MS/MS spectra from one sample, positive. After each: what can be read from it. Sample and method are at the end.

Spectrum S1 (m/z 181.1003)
96.9953 : 89; 117.0546 : 24; 120.0477 : 84 <C4H10NOS+>; 138.0582 : 46 <C4H12NO2S+>; 145.0794 : 227 <C6H13N2S+>; 146.0633 : 999 <C6H12NOS+>; 163.0898 : 49 <C6H15N2OS+>; 164.0739 : 762 <C6H14NO2S+>; 181.1004 : 189 <C6H17N2O2S+ (precursor)>
ID: Ion C6H17N2O2S+, likely [M+H]+ of C6H16N2O2S; structure open. Elutes at 33 s.

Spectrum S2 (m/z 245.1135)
110.0600 : 5; 137.0710 : 25 <C7H9N2O+>; 150.0790 : 13; 151.0866 : 13 <C8H11N2O+>; 163.0866 : 9; 168.0894 : 8; 170.0812 : 9; 184.0846 : 11; 186.1001 : 234; 197.0923 : 15 <C9H13N2O3+>; 199.1077 : 20 <C9H15N2O3+>; 209.0922 : 50 <C10H13N2O3+>; 227.1016 : 17; 230.0900 : 154 <C9H14N2O5+•>; 245.1131 : 999 <C10H17N2O5+ (precursor)>
ID: The ion is C10H17N2O5+. Elutes at 40 s.

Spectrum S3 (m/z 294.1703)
84.0810 : 12 <C5H10N+>; 96.0809 : 11 <C6H10N+>; 162.0912 : 8 <C10H12NO+>; 164.1434 : 10 <C11H18N+>; 194.1180 : 9 <C11H16NO2+>; 220.1333 : 10 <C13H18NO2+>; 230.1543 : 11 <C15H20NO+>; 234.1122 : 11 <C13H16NO3+>; 234.1488 : 15 <C14H20NO2+>; 248.1272 : 7; 248.1656 : 14 <C15H22NO2+>; 262.1076 : 11; 262.1447 : 13 <C15H20NO3+>; 276.1242 : 17; 276.1601 : 23 <C16H22NO3+>; 276.1965 : 13; 277.1194 : 12; 294.1704 : 999 <C16H24NO4+ (precursor)>
ID: The ion is C16H24NO4+. Elutes at 41 s.

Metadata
Source given for the study: Ocean Environmental Samples
MS platform: Q Exactive
Run details: method: Q Exactive
Dataset: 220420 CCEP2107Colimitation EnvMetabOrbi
Keywords: Ocean
Accession: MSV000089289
